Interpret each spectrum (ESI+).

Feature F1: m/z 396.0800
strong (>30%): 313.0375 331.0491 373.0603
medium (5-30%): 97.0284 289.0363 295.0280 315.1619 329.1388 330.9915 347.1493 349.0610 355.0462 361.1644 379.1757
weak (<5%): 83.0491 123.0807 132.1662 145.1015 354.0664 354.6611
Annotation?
Unassigned. It comes off at 7.8 min.

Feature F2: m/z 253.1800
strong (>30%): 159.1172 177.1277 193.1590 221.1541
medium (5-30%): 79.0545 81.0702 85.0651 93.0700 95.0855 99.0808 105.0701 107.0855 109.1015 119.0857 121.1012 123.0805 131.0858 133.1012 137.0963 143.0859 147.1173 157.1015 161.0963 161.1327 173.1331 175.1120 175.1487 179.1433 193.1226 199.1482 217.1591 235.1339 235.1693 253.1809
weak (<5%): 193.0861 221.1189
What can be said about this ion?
The ion is C15H25O3+. It comes off at 7.9 min.

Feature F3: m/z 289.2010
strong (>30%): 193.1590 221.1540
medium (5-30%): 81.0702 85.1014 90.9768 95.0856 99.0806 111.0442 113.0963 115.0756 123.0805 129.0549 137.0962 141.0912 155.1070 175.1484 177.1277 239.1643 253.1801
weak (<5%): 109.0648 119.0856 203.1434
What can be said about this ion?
Peaks explained: 221.1540 C14H21O2+, 193.1590 C13H21O+, 177.1277 C12H17O+, 141.0912 C8H13O2+. C15H29O5+; most likely C15H28O5 as [M+H]+. No structure assigned. It comes off at 7.9 min.

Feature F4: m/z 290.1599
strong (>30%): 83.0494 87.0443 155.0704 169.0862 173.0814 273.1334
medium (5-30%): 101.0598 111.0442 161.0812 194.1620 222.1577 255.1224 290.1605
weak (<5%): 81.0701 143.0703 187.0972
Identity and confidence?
The ion is C13H24NO6+. It comes off at 8.0 min.

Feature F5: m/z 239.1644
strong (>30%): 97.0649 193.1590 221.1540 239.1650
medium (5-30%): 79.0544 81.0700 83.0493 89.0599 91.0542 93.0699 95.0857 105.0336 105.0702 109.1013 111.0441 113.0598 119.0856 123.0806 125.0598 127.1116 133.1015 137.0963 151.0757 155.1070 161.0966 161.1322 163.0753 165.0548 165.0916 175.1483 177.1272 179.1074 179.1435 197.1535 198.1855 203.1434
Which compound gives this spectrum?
The ion is C14H23O3+. It comes off at 8.0 min.

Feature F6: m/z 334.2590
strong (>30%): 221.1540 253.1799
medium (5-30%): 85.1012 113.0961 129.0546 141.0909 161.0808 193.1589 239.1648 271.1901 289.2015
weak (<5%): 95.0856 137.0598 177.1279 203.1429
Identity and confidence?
Peaks explained: 253.1799 C15H25O3+, 221.1540 C14H21O2+. C17H36NO5+; most likely C17H32O5 as [M+NH4]+. No structure assigned. It comes off at 8.0 min.

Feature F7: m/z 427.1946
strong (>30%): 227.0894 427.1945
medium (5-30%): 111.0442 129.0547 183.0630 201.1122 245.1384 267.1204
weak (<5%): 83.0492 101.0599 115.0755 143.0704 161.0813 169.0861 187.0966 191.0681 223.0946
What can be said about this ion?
C19H32NaO9+; most likely C19H32O9 as [M+Na]+. No structure assigned. It comes off at 8.1 min.

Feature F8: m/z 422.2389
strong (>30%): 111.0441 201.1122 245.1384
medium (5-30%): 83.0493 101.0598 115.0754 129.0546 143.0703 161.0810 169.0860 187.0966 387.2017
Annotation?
C19H36NO9+; most likely C19H32O9 as [M+NH4]+. No structure assigned. It comes off at 8.1 min.

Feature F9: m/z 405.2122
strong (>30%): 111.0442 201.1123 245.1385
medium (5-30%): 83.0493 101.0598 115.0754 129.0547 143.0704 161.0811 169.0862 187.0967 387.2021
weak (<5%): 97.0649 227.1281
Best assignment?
C19H33O9+; most likely C19H32O9 as [M+H]+. No structure assigned. It comes off at 8.1 min.

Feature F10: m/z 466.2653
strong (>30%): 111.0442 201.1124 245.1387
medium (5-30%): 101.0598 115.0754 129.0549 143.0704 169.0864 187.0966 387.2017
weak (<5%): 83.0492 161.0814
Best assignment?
C21H40NO10+; most likely C21H36O10 as [M+NH4]+. No structure assigned. It comes off at 8.1 min.

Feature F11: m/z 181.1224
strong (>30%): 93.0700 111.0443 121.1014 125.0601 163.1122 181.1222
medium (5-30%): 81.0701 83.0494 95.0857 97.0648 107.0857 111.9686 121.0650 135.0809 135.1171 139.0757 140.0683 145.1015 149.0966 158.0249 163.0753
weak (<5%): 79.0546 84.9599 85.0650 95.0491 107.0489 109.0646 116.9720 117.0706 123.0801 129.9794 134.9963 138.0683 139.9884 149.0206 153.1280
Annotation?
C11H17O2+; most likely C11H16O2 as [M+H]+. No structure assigned. It comes off at 8.1 min.

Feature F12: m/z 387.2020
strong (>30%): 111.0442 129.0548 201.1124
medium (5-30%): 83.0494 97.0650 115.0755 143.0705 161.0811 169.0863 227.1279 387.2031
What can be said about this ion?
Best ion formula, uncertain: C19H31O8+. It comes off at 8.2 min.

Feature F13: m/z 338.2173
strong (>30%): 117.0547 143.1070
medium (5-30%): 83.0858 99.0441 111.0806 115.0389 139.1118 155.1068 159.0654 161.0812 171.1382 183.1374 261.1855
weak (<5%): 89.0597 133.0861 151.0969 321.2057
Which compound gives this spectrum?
C15H32NO7+; most likely C15H28O7 as [M+NH4]+. No structure assigned. It comes off at 8.2 min.

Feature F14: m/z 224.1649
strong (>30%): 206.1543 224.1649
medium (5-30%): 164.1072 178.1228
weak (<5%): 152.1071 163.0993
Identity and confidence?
Main product ions: 206.1543 C13H20NO+, 164.1072 C10H14NO+. C13H22NO2+; most likely C13H21NO2 as [M+H]+. No structure assigned. It comes off at 8.2 min.

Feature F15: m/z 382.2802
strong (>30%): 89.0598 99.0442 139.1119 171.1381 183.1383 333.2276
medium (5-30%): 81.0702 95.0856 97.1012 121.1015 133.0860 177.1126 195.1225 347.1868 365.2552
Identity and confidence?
C18H40NO7+; most likely C18H36O7 as [M+NH4]+. No structure assigned. Class: Fatty Acyls. It comes off at 8.3 min.

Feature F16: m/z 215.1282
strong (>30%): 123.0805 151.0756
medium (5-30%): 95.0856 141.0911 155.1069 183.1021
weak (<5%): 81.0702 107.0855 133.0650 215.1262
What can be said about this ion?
C11H19O4+; most likely C11H18O4 as [M+H]+. No structure assigned. Class: Fatty Acyls. It comes off at 8.4 min.
Structure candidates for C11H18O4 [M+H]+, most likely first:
- COC(=O)CCC=CCCCC(=O)OC (in silico) 11%
- dimethyl 2-(4-methylpent-4-enyl)propanedioate, C=C(C)CCCC(C(=O)OC)C(=O)OC 9%
- dimethyl (Z)-3-methyloct-2-enedioate, COC(=O)C=C(C)CCCCC(=O)OC 4%
- other 76%

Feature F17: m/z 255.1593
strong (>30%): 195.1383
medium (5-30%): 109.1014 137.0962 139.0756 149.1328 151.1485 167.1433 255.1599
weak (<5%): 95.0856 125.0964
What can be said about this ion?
The ion is C14H23O4+. It comes off at 8.4 min.

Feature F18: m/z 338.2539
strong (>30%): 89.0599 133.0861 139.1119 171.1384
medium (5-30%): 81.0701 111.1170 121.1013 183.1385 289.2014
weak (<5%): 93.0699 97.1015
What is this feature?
C16H36NO6+; most likely C16H32O6 as [M+NH4]+. No structure assigned. It comes off at 8.5 min.

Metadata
Source given for the study: environmental samples
Mass spectrometer: Q Exactive
Extract: solid-phase extraction (PPL)
Material: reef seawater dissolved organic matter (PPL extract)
Setting: coral reef, Moorea
Dataset: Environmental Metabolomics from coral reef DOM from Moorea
